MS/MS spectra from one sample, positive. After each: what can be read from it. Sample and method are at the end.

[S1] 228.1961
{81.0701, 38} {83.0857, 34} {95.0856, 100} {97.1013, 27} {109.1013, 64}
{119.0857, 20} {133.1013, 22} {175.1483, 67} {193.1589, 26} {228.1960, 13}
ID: The ion is C13H26NO2+. Likely class: Fatty Acyls. (p = 1.00). Retention time: 495 s.
Fragment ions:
  m/z 81.0701 C6H9+ (C7H17NO2 lost)
  m/z 83.0857 C6H11+ (C7H15NO2 lost)
  m/z 95.0856 C7H11+ (C6H15NO2 lost)
  m/z 97.1013 C7H13+ (C6H13NO2 lost)
  m/z 109.1013 C8H13+ (C5H13NO2 lost)
  m/z 119.0857 C9H11+ (C4H15NO2 lost)
  m/z 133.1013 C10H13+ (C3H13NO2 lost)
  m/z 175.1483 C13H19+ (2 H2O + NH3 lost)
  m/z 193.1589 C13H21O+ (H2O + NH3 lost)
  m/z 228.1960 precursor

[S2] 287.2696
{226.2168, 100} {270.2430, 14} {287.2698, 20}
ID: Likely formula C16H34N2O2 ([M+H]+, ion C16H35N2O2+). (p = 0.99). Retention time: 501 s.
Ranked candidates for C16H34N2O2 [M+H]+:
  23% N-[2-(2-hydroxyethylamino)ethyl]dodecanamide, CCCCCCCCCCCC(=O)NCCNCCO
  77% none of these
Fragment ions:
  m/z 226.2168 C14H28NO+ (C2H7NO lost)
  m/z 270.2430 C16H32NO2+ (NH3 lost)
  m/z 287.2698 precursor

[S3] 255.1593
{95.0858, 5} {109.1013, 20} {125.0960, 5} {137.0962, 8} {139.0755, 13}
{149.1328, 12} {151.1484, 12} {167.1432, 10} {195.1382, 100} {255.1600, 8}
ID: The ion is C14H23O4+. (p = 0.99). Retention time: 506 s.
Fragment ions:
  m/z 95.0858 C7H11+ (C7H12O4 lost)
  m/z 109.1013 C8H13+ (C6H10O4 lost)
  m/z 125.0960 C8H13O+ (C6H10O3 lost)
  m/z 137.0962 C9H13O+ (C5H10O3 lost)
  m/z 139.0755 C8H11O2+ (C6H12O2 lost)
  m/z 149.1328 C11H17+ (C3H6O4 lost)
  m/z 151.1484 C11H19+ (C3H4O4 lost)
  m/z 167.1432 C11H19O+ (C3H4O3 lost)
  m/z 195.1382 C12H19O2+ (C2H4O2 lost)
  m/z 255.1600 precursor

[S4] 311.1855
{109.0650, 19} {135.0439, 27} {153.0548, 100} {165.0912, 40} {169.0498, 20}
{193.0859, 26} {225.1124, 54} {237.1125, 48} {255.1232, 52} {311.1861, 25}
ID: The ion is C17H27O5+. (p = 0.99). Retention time: 521 s.
Fragment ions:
  m/z 109.0650 C7H9O+
  m/z 135.0439 C8H7O2+ (C9H20O3 lost)
  m/z 153.0548 C8H9O3+ (C9H18O2 lost)
  m/z 165.0912 C10H13O2+ (C7H14O3 lost)
  m/z 169.0498 C8H9O4+ (C9H18O lost)
  m/z 193.0859 C11H13O3+ (C6H14O2 lost)
  m/z 225.1124 C12H17O4+ (C5H10O lost)
  m/z 237.1125 C13H17O4+ (C4H10O lost)
  m/z 255.1232 C13H19O5+ (C4H8 lost)
  m/z 311.1861 precursor

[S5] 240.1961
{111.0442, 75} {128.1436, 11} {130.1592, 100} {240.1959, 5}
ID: Likely formula C14H25NO2 ([M+H]+, ion C14H26NO2+). (p = 0.92). Retention time: 523 s.
Ranked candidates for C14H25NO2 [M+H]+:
  45% [5-[(octylamino)methyl]furan-2-yl]methanol, CCCCCCCCNCc1ccc(CO)o1
  24% [5-[(dibutylamino)methyl]furan-2-yl]methanol, CCCCN(CCCC)Cc1ccc(CO)o1
  4% [5-[[bis(2-methylpropyl)amino]methyl]furan-2-yl]methanol, CC(C)CN(Cc1ccc(CO)o1)CC(C)C
  27% none of these
Fragment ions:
  m/z 111.0442 C6H7O2+ (C8H19N lost)
  m/z 128.1436 C8H18N+ (C6H8O2 lost)
  m/z 130.1592 C8H20N+ (C6H6O2 lost)
  m/z 240.1959 precursor

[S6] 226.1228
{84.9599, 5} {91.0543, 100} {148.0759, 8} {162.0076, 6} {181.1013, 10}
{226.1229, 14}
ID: The ion is C15H16NO+. (p = 1.00). Retention time: 542 s.
Fragment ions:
  m/z 91.0543 C7H7+ (C8H9NO lost)
  m/z 148.0759 C9H10NO+ (C6H6 lost)
  m/z 181.1013 C14H13+ (CH3NO lost)
  m/z 226.1229 precursor

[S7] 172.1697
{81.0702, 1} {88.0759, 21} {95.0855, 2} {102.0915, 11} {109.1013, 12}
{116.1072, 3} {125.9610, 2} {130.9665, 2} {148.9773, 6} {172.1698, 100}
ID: Likely formula C10H21NO ([M+H]+, ion C10H22NO+). (p = 0.96). Retention time: 543 s.
Ranked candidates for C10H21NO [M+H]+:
  19% Decanamide, CCCCCCCCCC(N)=O
  81% none of these
Fragment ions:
  m/z 81.0702 C6H9+ (C4H13NO lost)
  m/z 88.0759 C4H10NO+ (C6H12 lost)
  m/z 95.0855 C7H11+ (C3H11NO lost)
  m/z 102.0915 C5H12NO+ (C5H10 lost)
  m/z 109.1013 C8H13+ (C2H9NO lost)
  m/z 116.1072 C6H14NO+ (C4H8 lost)
  m/z 172.1698 precursor

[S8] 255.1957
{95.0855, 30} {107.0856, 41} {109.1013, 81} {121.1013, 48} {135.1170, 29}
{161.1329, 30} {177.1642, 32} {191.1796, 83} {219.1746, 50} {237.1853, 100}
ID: The ion is C15H27O3+. (p = 1.00). Retention time: 557 s.
Fragment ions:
  m/z 95.0855 C7H11+ (C8H16O3 lost)
  m/z 107.0856 C8H11+ (C7H16O3 lost)
  m/z 109.1013 C8H13+ (C7H14O3 lost)
  m/z 121.1013 C9H13+ (C6H14O3 lost)
  m/z 135.1170 C10H15+ (C5H12O3 lost)
  m/z 161.1329 C12H17+ (C3H10O3 lost)
  m/z 177.1642 C13H21+ (C2H6O3 lost)
  m/z 191.1796 C14H23+ (CH2O2 + H2O lost)
  m/z 219.1746 C15H23O+ (2 H2O lost)
  m/z 237.1853 C15H25O2+ (H2O lost)

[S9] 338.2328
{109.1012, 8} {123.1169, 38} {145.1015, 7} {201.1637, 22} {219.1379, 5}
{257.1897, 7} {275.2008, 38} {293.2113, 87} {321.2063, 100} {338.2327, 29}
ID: Likely formula C19H28O4 ([M+NH4]+, ion C19H32NO4+). (p = 0.98). Retention time: 561 s.
Fragment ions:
  m/z 109.1012 C8H13+
  m/z 123.1169 C9H15+
  m/z 145.1015 C11H13+ (C8H19NO4 lost)
  m/z 201.1637 C15H21+ (C4H11NO4 lost)
  m/z 219.1379 C14H19O2+ (C5H13NO2 lost)
  m/z 257.1897 C18H25O+ (CH7NO3 lost)
  m/z 275.2008 C18H27O2+ (CH5NO2 lost)
  m/z 293.2113 C18H29O3+ (CH3NO lost)
  m/z 321.2063 C19H29O4+ (NH3 lost)
  m/z 338.2327 precursor

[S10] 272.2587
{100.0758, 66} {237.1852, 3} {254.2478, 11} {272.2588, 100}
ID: Likely formula C16H33NO2 ([M+H]+, ion C16H34NO2+). (p = 0.96). Retention time: 561 s.
Ranked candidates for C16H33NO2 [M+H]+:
  23% 4-dodecyl-4-oxidomorpholin-4-ium, CCCCCCCCCCCC[N+]1([O-])CCOCC1
  77% none of these
Fragment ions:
  m/z 100.0758 C5H10NO+ (C11H24O lost)
  m/z 254.2478 C16H32NO+ (H2O lost)
  m/z 272.2588 precursor

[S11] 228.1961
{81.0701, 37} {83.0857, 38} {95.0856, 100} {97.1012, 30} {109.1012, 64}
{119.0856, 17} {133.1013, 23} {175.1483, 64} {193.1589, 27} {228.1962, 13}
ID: The ion is C13H26NO2+. Likely class: Fatty Acyls. (p = 1.00). Retention time: 563 s.
Fragment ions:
  m/z 81.0701 C6H9+ (C7H17NO2 lost)
  m/z 83.0857 C6H11+ (C7H15NO2 lost)
  m/z 95.0856 C7H11+ (C6H15NO2 lost)
  m/z 97.1012 C7H13+ (C6H13NO2 lost)
  m/z 109.1012 C8H13+ (C5H13NO2 lost)
  m/z 119.0856 C9H11+ (C4H15NO2 lost)
  m/z 133.1013 C10H13+ (C3H13NO2 lost)
  m/z 175.1483 C13H19+ (2 H2O + NH3 lost)
  m/z 193.1589 C13H21O+ (H2O + NH3 lost)
  m/z 228.1962 precursor

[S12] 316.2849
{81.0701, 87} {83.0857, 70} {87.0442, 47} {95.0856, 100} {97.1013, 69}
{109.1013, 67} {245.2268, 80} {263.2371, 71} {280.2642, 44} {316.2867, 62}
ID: The ion is C18H38NO3+. (p = 1.00). Retention time: 564 s.
Fragment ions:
  m/z 81.0701 C6H9+
  m/z 83.0857 C6H11+
  m/z 87.0442 C4H7O2+
  m/z 95.0856 C7H11+
  m/z 97.1013 C7H13+
  m/z 109.1013 C8H13+
  m/z 245.2268 C18H29+ (H9NO3 lost)
  m/z 263.2371 C18H31O+ (2 H2O + NH3 lost)
  m/z 280.2642 C18H34NO+ (2 H2O lost)
  m/z 316.2867 precursor

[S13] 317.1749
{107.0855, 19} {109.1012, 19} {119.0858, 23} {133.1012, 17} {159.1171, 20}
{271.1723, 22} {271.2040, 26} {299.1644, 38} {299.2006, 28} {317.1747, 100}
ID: The ion is C19H25O4+. (p = 1.00). Retention time: 565 s.
Fragment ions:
  m/z 107.0855 C8H11+
  m/z 109.1012 C8H13+
  m/z 119.0858 C9H11+ (C10H14O4 lost)
  m/z 133.1012 C10H13+ (C9H12O4 lost)
  m/z 159.1171 C12H15+ (C7H10O4 lost)
  m/z 299.1644 C19H23O3+ (H2O lost)
  m/z 317.1747 precursor

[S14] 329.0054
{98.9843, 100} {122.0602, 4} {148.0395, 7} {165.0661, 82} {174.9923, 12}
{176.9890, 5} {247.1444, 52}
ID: Unknown. Retention time: 565 s.

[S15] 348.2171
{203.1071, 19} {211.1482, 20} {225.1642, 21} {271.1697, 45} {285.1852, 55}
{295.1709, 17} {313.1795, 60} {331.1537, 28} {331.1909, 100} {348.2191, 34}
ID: The ion is C20H30NO4+. (p = 1.00). Retention time: 566 s.
Fragment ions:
  m/z 203.1071 C13H15O2+ (C7H15NO2 lost)
  m/z 211.1482 C16H19+ (C4H11NO4 lost)
  m/z 225.1642 C17H21+ (C3H9NO4 lost)
  m/z 271.1697 C18H23O2+ (C2H7NO2 lost)
  m/z 285.1852 C19H25O2+ (CH5NO2 lost)
  m/z 313.1795 C20H25O3+ (H2O + NH3 lost)
  m/z 331.1909 C20H27O4+ (NH3 lost)
  m/z 348.2191 precursor

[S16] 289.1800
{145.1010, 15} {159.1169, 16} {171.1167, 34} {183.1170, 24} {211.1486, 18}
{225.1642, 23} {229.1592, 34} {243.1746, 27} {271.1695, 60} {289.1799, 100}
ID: The ion is C18H25O3+. (p = 1.00). Retention time: 566 s.
Fragment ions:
  m/z 145.1010 C11H13+ (C7H12O3 lost)
  m/z 159.1169 C12H15+ (C6H10O3 lost)
  m/z 171.1167 C13H15+ (C5H10O3 lost)
  m/z 183.1170 C14H15+ (C4H10O3 lost)
  m/z 211.1486 C16H19+ (C2H6O3 lost)
  m/z 225.1642 C17H21+ (CH2O2 + H2O lost)
  m/z 229.1592 C16H21O+ (C2H4O2 lost)
  m/z 243.1746 C17H23O+ (CH2O2 lost)
  m/z 271.1695 C18H23O2+ (H2O lost)
  m/z 289.1799 precursor

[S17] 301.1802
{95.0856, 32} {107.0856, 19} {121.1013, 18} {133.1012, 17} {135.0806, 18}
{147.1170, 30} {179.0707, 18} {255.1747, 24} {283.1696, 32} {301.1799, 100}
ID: The ion is C19H25O3+. (p = 1.00). Retention time: 569 s.
Fragment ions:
  m/z 95.0856 C7H11+
  m/z 107.0856 C8H11+ (C11H14O3 lost)
  m/z 121.1013 C9H13+ (C10H12O3 lost)
  m/z 133.1012 C10H13+ (C9H12O3 lost)
  m/z 135.0806 C9H11O+ (C10H14O2 lost)
  m/z 147.1170 C11H15+ (C8H10O3 lost)
  m/z 179.0707 C10H11O3+ (C9H14 lost)
  m/z 255.1747 C18H23O+ (CH2O2 lost)
  m/z 283.1696 C19H23O2+ (H2O lost)
  m/z 301.1799 precursor

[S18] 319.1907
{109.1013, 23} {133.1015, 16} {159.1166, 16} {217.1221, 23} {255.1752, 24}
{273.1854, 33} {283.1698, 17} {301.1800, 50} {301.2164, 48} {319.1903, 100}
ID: The ion is C19H27O4+. (p = 1.00). Retention time: 569 s.
Fragment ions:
  m/z 109.1013 C8H13+
  m/z 133.1015 C10H13+ (C9H14O4 lost)
  m/z 159.1166 C12H15+ (C7H12O4 lost)
  m/z 217.1221 C14H17O2+ (C5H10O2 lost)
  m/z 255.1752 C18H23O+ (CH2O2 + H2O lost)
  m/z 273.1854 C18H25O2+ (CH2O2 lost)
  m/z 283.1698 C19H23O2+ (2 H2O lost)
  m/z 301.1800 C19H25O3+ (H2O lost)
  m/z 319.1903 precursor

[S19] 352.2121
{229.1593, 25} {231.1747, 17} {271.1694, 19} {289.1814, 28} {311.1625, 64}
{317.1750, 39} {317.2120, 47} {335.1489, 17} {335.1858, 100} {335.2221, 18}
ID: Likely formula C19H26O5 ([M+NH4]+, ion C19H30NO5+). (p = 0.93). Retention time: 569 s.
Fragment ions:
  m/z 229.1593 C16H21O+ (C3H9NO4 lost)
  m/z 231.1747 C16H23O+ (C3H7NO4 lost)
  m/z 271.1694 C18H23O2+ (CH7NO3 lost)
  m/z 317.1750 C19H25O4+ (H2O + NH3 lost)
  m/z 335.1858 C19H27O5+ (NH3 lost)

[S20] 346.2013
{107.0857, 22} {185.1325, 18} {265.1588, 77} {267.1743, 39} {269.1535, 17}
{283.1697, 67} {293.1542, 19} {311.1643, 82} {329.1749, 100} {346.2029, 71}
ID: The ion is C20H28NO4+. (p = 1.00). Retention time: 569 s.
Fragment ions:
  m/z 107.0857 C8H11+
  m/z 185.1325 C14H17+ (C6H11NO4 lost)
  m/z 265.1588 C19H21O+ (CH7NO3 lost)
  m/z 267.1743 C19H23O+ (CH5NO3 lost)
  m/z 269.1535 C18H21O2+ (C2H7NO2 lost)
  m/z 283.1697 C19H23O2+ (CH5NO2 lost)
  m/z 293.1542 C20H21O2+ (2 H2O + NH3 lost)
  m/z 311.1643 C20H23O3+ (H2O + NH3 lost)
  m/z 329.1749 C20H25O4+ (NH3 lost)
  m/z 346.2029 precursor

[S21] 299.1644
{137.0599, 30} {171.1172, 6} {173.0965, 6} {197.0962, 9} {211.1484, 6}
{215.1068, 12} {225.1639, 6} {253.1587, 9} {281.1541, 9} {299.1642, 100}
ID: The ion is C19H23O3+. (p = 1.00). Retention time: 571 s.
Fragment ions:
  m/z 137.0599 C8H9O2+ (C11H14O lost)
  m/z 171.1172 C13H15+ (C6H8O3 lost)
  m/z 173.0965 C12H13O+ (C7H10O2 lost)
  m/z 197.0962 C14H13O+ (C5H10O2 lost)
  m/z 211.1484 C16H19+ (C3H4O3 lost)
  m/z 215.1068 C14H15O2+ (C5H8O lost)
  m/z 225.1639 C17H21+ (C2H2O3 lost)
  m/z 253.1587 C18H21O+ (CH2O2 lost)
  m/z 281.1541 C19H21O2+ (H2O lost)
  m/z 299.1642 precursor

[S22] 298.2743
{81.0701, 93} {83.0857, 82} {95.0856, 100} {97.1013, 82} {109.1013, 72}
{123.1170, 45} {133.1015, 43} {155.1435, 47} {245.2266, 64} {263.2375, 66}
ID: The ion is C18H36NO2+. Likely class: Fatty Acyls. (p = 1.00). Retention time: 573 s.
Fragment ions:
  m/z 81.0701 C6H9+
  m/z 83.0857 C6H11+
  m/z 95.0856 C7H11+
  m/z 97.1013 C7H13+
  m/z 109.1013 C8H13+ (C10H23NO2 lost)
  m/z 123.1170 C9H15+ (C9H21NO2 lost)
  m/z 133.1015 C10H13+ (C8H23NO2 lost)
  m/z 155.1435 C10H19O+ (C8H17NO lost)
  m/z 245.2266 C18H29+ (2 H2O + NH3 lost)
  m/z 263.2375 C18H31O+ (H2O + NH3 lost)

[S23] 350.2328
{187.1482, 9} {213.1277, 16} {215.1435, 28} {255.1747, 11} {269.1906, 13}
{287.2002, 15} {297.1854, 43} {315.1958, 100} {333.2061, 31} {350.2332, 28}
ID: Likely formula C20H28O4 ([M+NH4]+, ion C20H32NO4+). (p = 0.99). Retention time: 573 s.
Fragment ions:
  m/z 187.1482 C14H19+ (C6H13NO4 lost)
  m/z 215.1435 C15H19O+ (C5H13NO3 lost)
  m/z 255.1747 C18H23O+ (C2H9NO3 lost)
  m/z 269.1906 C19H25O+ (CH7NO3 lost)
  m/z 287.2002 C19H27O2+ (CH5NO2 lost)
  m/z 297.1854 C20H25O2+ (2 H2O + NH3 lost)
  m/z 315.1958 C20H27O3+ (H2O + NH3 lost)
  m/z 333.2061 C20H29O4+ (NH3 lost)
  m/z 350.2332 precursor

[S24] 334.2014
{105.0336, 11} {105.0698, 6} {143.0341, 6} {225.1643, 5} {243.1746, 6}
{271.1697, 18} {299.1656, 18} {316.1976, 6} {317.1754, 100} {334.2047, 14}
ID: Likely formula C19H24O4 ([M+NH4]+, ion C19H28NO4+). (p = 0.98). Retention time: 573 s.
Fragment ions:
  m/z 105.0336 C7H5O+
  m/z 105.0698 C8H9+
  m/z 143.0341 C6H7O4+ (C13H21N lost)
  m/z 225.1643 C17H21+ (C2H7NO4 lost)
  m/z 243.1746 C17H23O+ (C2H5NO3 lost)
  m/z 271.1697 C18H23O2+ (CH5NO2 lost)
  m/z 317.1754 C19H25O4+ (NH3 lost)
  m/z 334.2047 precursor

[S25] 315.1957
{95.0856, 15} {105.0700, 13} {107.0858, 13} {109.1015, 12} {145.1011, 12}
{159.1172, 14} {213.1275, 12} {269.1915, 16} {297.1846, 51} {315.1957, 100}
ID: The ion is C20H27O3+. (p = 1.00) Co-elutes with S23, which gives this ion as a fragment: possibly formed in the source. Retention time: 574 s.
Fragment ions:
  m/z 95.0856 C7H11+
  m/z 105.0700 C8H9+
  m/z 107.0858 C8H11+
  m/z 109.1015 C8H13+
  m/z 145.1011 C11H13+ (C9H14O3 lost)
  m/z 159.1172 C12H15+ (C8H12O3 lost)
  m/z 213.1275 C15H17O+ (C5H10O2 lost)
  m/z 297.1846 C20H25O2+ (H2O lost)
  m/z 315.1957 precursor

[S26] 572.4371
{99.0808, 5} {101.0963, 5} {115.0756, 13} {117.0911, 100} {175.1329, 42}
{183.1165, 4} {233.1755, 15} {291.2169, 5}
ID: Likely formula C28H58O10 ([M+NH4]+, ion C28H62NO10+). (p = 0.97). Retention time: 575 s.
Ranked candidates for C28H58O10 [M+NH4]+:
  41% COCC(C)OCC(C)OCC(C)OCC(C)OCC(C)OCC(C)OCC(C)OCC(C)OCC(C)O
  28% COC(C)COC(C)COC(C)COC(C)COC(C)COC(C)COC(C)COC(C)COC(C)CO
  31% none of these
Fragment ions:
  m/z 99.0808 C6H11O+
  m/z 101.0963 C6H13O+
  m/z 115.0756 C6H11O2+
  m/z 117.0911 C6H13O2+
  m/z 175.1329 C9H19O3+
  m/z 183.1165 C14H15+
  m/z 233.1755 C12H25O4+
  m/z 291.2169 C15H31O5+

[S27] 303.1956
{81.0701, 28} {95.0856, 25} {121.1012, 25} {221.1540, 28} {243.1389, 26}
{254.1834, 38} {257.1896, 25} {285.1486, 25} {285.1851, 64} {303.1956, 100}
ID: The ion is C19H27O3+. (p = 1.00). Retention time: 575 s.
Ranked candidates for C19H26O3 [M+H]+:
  17% Allethrin, C=CCC1=C(C)C(OC(=O)C2C(C=C(C)C)C2(C)C)CC1=O
  6% caribenol A, CC1=CC2CC(C)C3CCC(C)C4=C3C(O)(OC4=O)C2(C)C1
  4% CC1CCC2(C)C(=O)C=CCC2C1(C)CCC1=CC(=O)OC1
  73% none of these
Fragment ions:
  m/z 81.0701 C6H9+
  m/z 95.0856 C7H11+
  m/z 121.1012 C9H13+ (C10H14O3 lost)
  m/z 221.1540 C14H21O2+ (C5H6O lost)
  m/z 243.1389 C16H19O2+ (C3H8O lost)
  m/z 257.1896 C18H25O+ (CH2O2 lost)
  m/z 285.1851 C19H25O2+ (H2O lost)
  m/z 303.1956 precursor

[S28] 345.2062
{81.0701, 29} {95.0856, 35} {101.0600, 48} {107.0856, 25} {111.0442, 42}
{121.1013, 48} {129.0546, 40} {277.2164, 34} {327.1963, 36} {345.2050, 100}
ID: The ion is C21H29O4+. (p = 0.99). Retention time: 576 s.
Fragment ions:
  m/z 81.0701 C6H9+
  m/z 95.0856 C7H11+
  m/z 101.0600 C5H9O2+
  m/z 107.0856 C8H11+
  m/z 111.0442 C6H7O2+
  m/z 121.1013 C9H13+
  m/z 129.0546 C6H9O3+
  m/z 327.1963 C21H27O3+ (H2O lost)
  m/z 345.2050 precursor

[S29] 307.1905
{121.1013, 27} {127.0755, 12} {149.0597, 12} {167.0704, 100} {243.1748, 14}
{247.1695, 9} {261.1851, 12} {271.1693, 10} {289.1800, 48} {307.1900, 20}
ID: The ion is C18H27O4+. (p = 1.00). Retention time: 578 s.
Fragment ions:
  m/z 121.1013 C9H13+ (C9H14O4 lost)
  m/z 127.0755 C7H11O2+ (C11H16O2 lost)
  m/z 149.0597 C9H9O2+ (C9H18O2 lost)
  m/z 167.0704 C9H11O3+ (C9H16O lost)
  m/z 243.1748 C17H23O+ (CH2O2 + H2O lost)
  m/z 247.1695 C16H23O2+ (C2H4O2 lost)
  m/z 261.1851 C17H25O2+ (CH2O2 lost)
  m/z 271.1693 C18H23O2+ (2 H2O lost)
  m/z 289.1800 C18H25O3+ (H2O lost)
  m/z 307.1900 precursor

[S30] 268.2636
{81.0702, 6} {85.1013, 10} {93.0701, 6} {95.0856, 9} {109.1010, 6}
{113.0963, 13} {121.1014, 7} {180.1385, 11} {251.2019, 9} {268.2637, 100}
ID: The ion is C17H34NO+. This ion alone may not settle the call. (p = 0.98). Retention time: 579 s.
Fragment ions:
  m/z 81.0702 C6H9+ (C11H25NO lost)
  m/z 85.1013 C6H13+ (C11H21NO lost)
  m/z 93.0701 C7H9+ (C10H25NO lost)
  m/z 95.0856 C7H11+ (C10H23NO lost)
  m/z 109.1010 C8H13+ (C9H21NO lost)
  m/z 113.0963 C7H13O+ (C10H21N lost)
  m/z 121.1014 C9H13+ (C8H21NO lost)
  m/z 268.2637 precursor

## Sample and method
Source given for the study: environmental samples
Acquired on: Q Exactive
This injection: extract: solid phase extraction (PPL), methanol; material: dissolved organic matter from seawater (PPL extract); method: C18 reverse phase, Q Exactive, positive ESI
Project: Lab ETNP 2017 and 2018
MassIVE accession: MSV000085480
